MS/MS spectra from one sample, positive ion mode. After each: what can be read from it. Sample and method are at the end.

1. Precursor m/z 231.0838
TALL (> 25 %)	231.0835 [precursor], 85.0289 [C4H5O2+]
MEDIUM (5–25 %)	173.0808 [C8H13O4+], 60.0815
SHORT (≤ 5 %)	187.9118, 183.0061, 147.0603, 140.1051, 112.8513, 96.9219, 80.9484, 74.9613
Interpretation: The ion is C8H16NaO6+. Another ion of the same compound would help confirm this. Estimated probability 0.92. RT = 0.6 min

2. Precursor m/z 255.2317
TALL (> 25 %)	255.2314 [precursor], 109.1013 [C8H13+], 95.0860 [C7H11+], 81.0704 [C6H9+], 69.0705 [C5H9+]
MEDIUM (5–25 %)	212.2372, 149.1327, 137.1324 [C10H17+], 135.1168 [C10H15+], 128.9535, 123.1168 [C9H15+], 121.1012 [C9H13+], 120.9873, 107.0859 [C8H11+], 97.1015 [C7H13+], 93.0701 [C7H9+], 85.1016 [C6H13+], 85.0654 [C5H9O+], 84.0893, 83.0860 [C6H11+], 82.9454, 80.9484, 67.0549 [C5H7+], 60.0451, 57.0706 [C4H9+], 55.0550 [C4H7+]
SHORT (≤ 5 %)	239.9087, 89.0603
Interpretation: The ion is C16H31O2+. Estimated probability 1.00. RT = 5.6 min

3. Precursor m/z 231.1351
TALL (> 25 %)	190.1080 [C9H12N5+], 190.0974, 189.1132 [C10H13N4+], 167.9621, 149.0823 [C7H9N4+], 148.0868 [C8H10N3+], 123.9723, 120.9490
MEDIUM (5–25 %)	173.0708, 151.0978 [C7H11N4+], 150.1025 [C8H12N3+], 150.0662, 149.9516, 149.0903, 149.0707, 138.9592, 136.0872 [C7H10N3+], 124.0871 [C6H10N3+], 122.9645, 122.0714 [C6H8N3+], 121.9570, 118.9496, 112.0872 [C5H10N3+], 109.0760 [C6H9N2+], 107.0606 [C6H7N2+], 82.0658 [C5H8N+], 80.9484, 70.0658 [C4H8N+]
Interpretation: The ion is C11H15N6+. Another ion of the same compound would help confirm this. Estimated probability 0.93. RT = 8.2 min

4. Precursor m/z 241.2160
TALL (> 25 %)	241.2160 [precursor], 159.9692, 109.1014 [C8H13+], 81.0704 [C6H9+]
MEDIUM (5–25 %)	199.2243, 177.9794, 160.9643, 149.1323, 135.1168, 131.9743, 123.1169 [C9H15+], 121.1015 [C9H13+], 115.9792, 107.0857 [C8H11+], 106.9509, 100.1124, 97.1016 [C7H13+], 95.0858 [C7H11+], 93.0703 [C7H9+], 90.9771, 85.1015 [C6H13+], 83.0861 [C6H11+], 82.9453, 80.9484, 69.0705 [C5H9+], 67.0549 [C5H7+], 57.0706 [C4H9+], 55.0550 [C4H7+]
Interpretation: Ion C15H29O2+, likely [M+H]+ of C15H28O2; structure open. Estimated probability 0.91. RT = 5.3 min

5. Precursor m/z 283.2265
TALL (> 25 %)	265.2158 [C17H29O2+], 121.1014 [C9H13+], 95.0859 [C7H11+], 90.9771, 81.0704 [C6H9+], 80.9484
MEDIUM (5–25 %)	283.2261 [precursor], 266.2192, 247.2056 [C17H27O+], 229.1946 [C17H25+], 149.1324 [C11H17+], 147.1169 [C11H15+], 135.1168 [C10H15+], 133.1014 [C10H13+], 123.1169 [C9H15+], 111.0808 [C7H11O+], 109.1014 [C8H13+], 107.0857 [C8H11+], 97.1016 [C7H13+], 97.0651 [C6H9O+], 93.0702 [C7H9+], 85.0653 [C5H9O+], 83.0860 [C6H11+], 79.0548 [C6H7+], 69.0705 [C5H9+], 67.0549 [C5H7+], 57.0707 [C4H9+], 55.0550 [C4H7+]
Interpretation: The ion is C17H31O3+. Estimated probability 0.99. RT = 5.4 min

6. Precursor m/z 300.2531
TALL (> 25 %)	283.2264 [C17H31O3+], 265.2159 [C17H29O2+], 95.0860 [C7H11+]
MEDIUM (5–25 %)	284.2300, 282.2789, 266.2198, 247.2051 [C17H27O+], 229.1949 [C17H25+], 164.9204, 147.1167 [C11H15+], 135.1168 [C10H15+], 133.1011 [C10H13+], 123.1169 [C9H15+], 121.1013 [C9H13+], 111.0807 [C7H11O+], 109.1015 [C8H13+], 107.0859 [C8H11+], 97.1016 [C7H13+], 97.0652 [C6H9O+], 96.9222, 93.0701 [C7H9+], 90.9771, 83.0861 [C6H11+], 81.0705 [C6H9+], 80.9485, 69.0706 [C5H9+], 67.0549 [C5H7+], 57.0707 [C4H9+]
Interpretation: Ion C17H34NO3+, likely [M+NH4]+ of C17H30O3; structure open. Estimated probability 0.96. RT = 5.4 min

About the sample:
Organism: Homo sapiens
Acquired on: Q Exactive
Material: blood plasma
Title: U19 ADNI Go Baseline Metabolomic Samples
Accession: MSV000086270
